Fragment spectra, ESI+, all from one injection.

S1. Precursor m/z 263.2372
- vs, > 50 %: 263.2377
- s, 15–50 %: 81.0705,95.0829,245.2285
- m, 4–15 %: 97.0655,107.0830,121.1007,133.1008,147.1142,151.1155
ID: Composition C18H31O+; not identified further. Confidence 0.98. Retention 6.0 min.
Peaks:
- 81.0705 C6H9+
- 97.0655 C6H9O+
- 121.1007 C9H13+
- 133.1008 C10H13+
- 245.2285 C18H29+ loss of H2O
- 263.2377 precursor

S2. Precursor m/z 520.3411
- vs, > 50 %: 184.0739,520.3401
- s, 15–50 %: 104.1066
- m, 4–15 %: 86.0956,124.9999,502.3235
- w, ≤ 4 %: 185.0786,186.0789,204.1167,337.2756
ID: LPC 18:2, C26H50NO7P, [M+H]+; lysophosphatidylcholine by its class-specific fragments. Double-bond position and branching are not determined. Retention 5.9 min.
Peaks:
- 86.0956 C5H12N+
- 104.1066 C5H14NO+
- 124.9999 C2H6O4P+
- 337.2756 C21H37O3+
- 520.3401 precursor

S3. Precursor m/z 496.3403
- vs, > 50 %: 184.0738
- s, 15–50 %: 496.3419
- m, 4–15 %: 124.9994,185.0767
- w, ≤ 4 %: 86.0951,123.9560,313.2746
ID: Composition C24H51NO7P+; not identified further. Confidence 0.99. Retention 5.9 min.
Peaks:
- 124.9994 C2H6O4P+
- 496.3419 precursor

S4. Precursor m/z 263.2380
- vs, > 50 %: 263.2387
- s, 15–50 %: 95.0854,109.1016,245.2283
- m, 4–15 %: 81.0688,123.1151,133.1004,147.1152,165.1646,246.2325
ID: Composition C18H31O+; not identified further. Likely class: Fatty Acyls. Confidence 1.00. Retention 6.0 min.
Peaks:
- 81.0688 C6H9+
- 95.0854 C7H11+
- 109.1016 C8H13+
- 123.1151 C9H15+
- 133.1004 C10H13+
- 147.1152 C11H15+
- 165.1646 C12H21+ loss of C6H10O
- 245.2283 C18H29+ loss of H2O
- 263.2387 precursor

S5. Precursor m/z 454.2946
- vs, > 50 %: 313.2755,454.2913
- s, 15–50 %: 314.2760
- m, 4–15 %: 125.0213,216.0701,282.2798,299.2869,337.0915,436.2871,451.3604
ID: Fragments are those of a lysophosphatidylethanolamine. Mass fits LPE 16:0, C21H44NO7P, as [M+H]+. Retention 5.9 min.
Peaks:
- 282.2798 C18H36NO+
- 313.2755 C19H37O3+
- 436.2871 C21H43NO6P+ loss of H2O
- 454.2913 precursor

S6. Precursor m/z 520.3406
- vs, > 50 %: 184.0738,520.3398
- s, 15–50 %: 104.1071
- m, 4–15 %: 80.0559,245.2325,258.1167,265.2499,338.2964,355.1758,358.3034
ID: Lipid: LPC 18:2 (C26H50NO7P, [M+H]+). Retention 5.8 min.
Peaks:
- 104.1071 C5H14NO+
- 265.2499 C18H33O+
- 520.3398 precursor

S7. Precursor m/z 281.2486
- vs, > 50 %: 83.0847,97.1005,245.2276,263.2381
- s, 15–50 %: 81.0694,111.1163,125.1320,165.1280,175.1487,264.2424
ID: Composition C18H33O2+; not identified further. Confidence 1.00. Retention 6.0 min.
Peaks:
- 81.0694 C6H9+
- 83.0847 C6H11+
- 97.1005 C7H13+
- 111.1163 C8H15+
- 125.1320 C9H17+
- 165.1280 C11H17O+
- 245.2276 C18H29+ loss of 2 H2O
- 263.2381 C18H31O+ loss of H2O

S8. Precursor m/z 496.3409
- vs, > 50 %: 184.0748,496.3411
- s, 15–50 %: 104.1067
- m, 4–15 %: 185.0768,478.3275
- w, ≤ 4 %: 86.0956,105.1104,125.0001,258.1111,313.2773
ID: LPC 16:0, C24H50NO7P, [M+H]+; lysophosphatidylcholine by its class-specific fragments. Retention 6.1 min.
Peaks:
- 86.0956 C5H12N+
- 104.1067 C5H14NO+
- 125.0001 C2H6O4P+
- 478.3275 C24H49NO6P+ loss of H2O
- 496.3411 precursor

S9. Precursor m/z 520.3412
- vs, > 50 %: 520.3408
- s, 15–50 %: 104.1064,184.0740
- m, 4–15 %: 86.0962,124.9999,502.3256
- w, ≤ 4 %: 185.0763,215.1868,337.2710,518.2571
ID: [M+H]+ of LPC 18:2, C26H50NO7P (rule-based lipid annotation). Retention 5.8 min.
Peaks:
- 86.0962 C5H12N+
- 104.1064 C5H14NO+
- 124.9999 C2H6O4P+
- 502.3256 C26H49NO6P+ loss of H2O
- 520.3408 precursor

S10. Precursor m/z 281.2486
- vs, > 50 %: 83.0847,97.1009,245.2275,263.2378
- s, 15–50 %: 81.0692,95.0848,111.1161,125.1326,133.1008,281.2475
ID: Composition C18H33O2+; not identified further. Confidence 1.00. Retention 6.0 min.
Peaks:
- 81.0692 C6H9+
- 83.0847 C6H11+
- 95.0848 C7H11+
- 97.1009 C7H13+
- 111.1161 C8H15+
- 125.1326 C9H17+
- 133.1008 C10H13+
- 245.2275 C18H29+ loss of 2 H2O
- 263.2378 C18H31O+ loss of H2O
- 281.2475 precursor

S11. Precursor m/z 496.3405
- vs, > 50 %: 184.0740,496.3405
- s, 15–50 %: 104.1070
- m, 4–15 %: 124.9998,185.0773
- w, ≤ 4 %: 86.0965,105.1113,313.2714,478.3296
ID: lysophosphatidylcholine; LPC 16:0; C24H50NO7P; [M+H]+. Retention 6.1 min.
Peaks:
- 86.0965 C5H12N+
- 104.1070 C5H14NO+
- 124.9998 C2H6O4P+
- 478.3296 C24H49NO6P+ loss of H2O
- 496.3405 precursor

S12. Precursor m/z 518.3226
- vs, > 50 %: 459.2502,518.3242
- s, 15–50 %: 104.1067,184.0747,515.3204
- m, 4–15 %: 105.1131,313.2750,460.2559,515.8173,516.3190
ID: Composition C24H50NNaO7P+; not identified further. Confidence 1.00. Retention 6.1 min.
Peaks:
- 104.1067 C5H14NO+
- 313.2750 C19H37O3+
- 459.2502 C21H41NaO7P+ loss of C3H9N

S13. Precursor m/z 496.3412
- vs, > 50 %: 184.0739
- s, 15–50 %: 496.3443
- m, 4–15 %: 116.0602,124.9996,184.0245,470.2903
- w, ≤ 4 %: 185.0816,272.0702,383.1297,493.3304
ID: Composition C24H51NO7P+; not identified further. Confidence 0.97. Retention 5.9 min.
Peaks:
- 124.9996 C2H6O4P+
- 496.3443 precursor

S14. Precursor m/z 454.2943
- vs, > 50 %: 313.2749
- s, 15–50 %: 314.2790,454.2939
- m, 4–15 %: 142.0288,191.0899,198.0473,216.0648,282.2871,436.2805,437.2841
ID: Level 3: LPE 16:0 | C21H44NO7P | [M+H]+. Retention 5.9 min.
Peaks:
- 313.2749 C19H37O3+
- 436.2805 C21H43NO6P+ loss of H2O
- 454.2939 precursor

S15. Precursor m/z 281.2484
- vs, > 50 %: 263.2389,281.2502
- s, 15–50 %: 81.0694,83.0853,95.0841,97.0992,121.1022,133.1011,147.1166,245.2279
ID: Composition C18H33O2+; not identified further. Confidence 1.00. Retention 5.9 min.
Peaks:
- 81.0694 C6H9+
- 83.0853 C6H11+
- 95.0841 C7H11+
- 121.1022 C9H13+
- 133.1011 C10H13+
- 147.1166 C11H15+
- 245.2279 C18H29+ loss of 2 H2O
- 263.2389 C18H31O+ loss of H2O
- 281.2502 precursor

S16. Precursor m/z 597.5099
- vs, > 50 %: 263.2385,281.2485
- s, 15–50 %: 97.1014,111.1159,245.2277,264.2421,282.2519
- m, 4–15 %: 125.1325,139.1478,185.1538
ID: Composition C36H69O6+; not identified further. Confidence 0.99. Retention 6.0 min.
Peaks:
- 97.1014 C7H13+
- 111.1159 C8H15+
- 125.1325 C9H17+
- 139.1478 C10H19+
- 185.1538 C11H21O2+
- 245.2277 C18H29+
- 263.2385 C18H31O+
- 281.2485 C18H33O2+

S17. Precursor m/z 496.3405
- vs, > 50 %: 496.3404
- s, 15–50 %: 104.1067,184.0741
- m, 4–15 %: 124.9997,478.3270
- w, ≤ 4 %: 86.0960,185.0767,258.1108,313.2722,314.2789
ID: Fragments are those of a lysophosphatidylcholine. Mass fits LPC 16:0, C24H50NO7P, as [M+H]+. Retention 6.1 min.
Peaks:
- 86.0960 C5H12N+
- 104.1067 C5H14NO+
- 124.9997 C2H6O4P+
- 313.2722 C19H37O3+
- 478.3270 C24H49NO6P+ loss of H2O
- 496.3404 precursor

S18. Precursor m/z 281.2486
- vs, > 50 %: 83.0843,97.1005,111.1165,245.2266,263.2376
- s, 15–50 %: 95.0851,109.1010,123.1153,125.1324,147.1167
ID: Composition C18H33O2+; not identified further. Confidence 1.00. Retention 6.0 min.
Peaks:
- 83.0843 C6H11+
- 95.0851 C7H11+
- 97.1005 C7H13+
- 109.1010 C8H13+
- 111.1165 C8H15+
- 123.1153 C9H15+
- 125.1324 C9H17+
- 147.1167 C11H15+
- 245.2266 C18H29+ loss of 2 H2O
- 263.2376 C18H31O+ loss of H2O

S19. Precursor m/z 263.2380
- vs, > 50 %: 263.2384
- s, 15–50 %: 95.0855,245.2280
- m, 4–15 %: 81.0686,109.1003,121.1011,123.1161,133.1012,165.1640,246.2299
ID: Composition C18H31O+; not identified further. Confidence 1.00. Retention 6.0 min.
Peaks:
- 81.0686 C6H9+
- 95.0855 C7H11+
- 109.1003 C8H13+
- 121.1011 C9H13+
- 123.1161 C9H15+
- 133.1012 C10H13+
- 165.1640 C12H21+ loss of C6H10O
- 245.2280 C18H29+ loss of H2O
- 263.2384 precursor

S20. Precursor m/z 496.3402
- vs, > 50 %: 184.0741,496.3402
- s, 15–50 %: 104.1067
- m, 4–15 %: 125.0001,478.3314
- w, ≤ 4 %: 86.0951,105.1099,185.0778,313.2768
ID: Level 3: LPC 16:0 | C24H50NO7P | [M+H]+. Branching and the place of the chain on the backbone are not determined. Retention 6.1 min.
Peaks:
- 86.0951 C5H12N+
- 104.1067 C5H14NO+
- 125.0001 C2H6O4P+
- 478.3314 C24H49NO6P+ loss of H2O
- 496.3402 precursor

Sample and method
Organism or sample type: Homo sapiens
Instrument: impact
Time: day 12
Extract: ethanol-water (9:1)
Method: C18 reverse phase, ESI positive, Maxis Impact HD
Material: feces
Clinical group: healthy
Study: Malawi Legume Study
MassIVE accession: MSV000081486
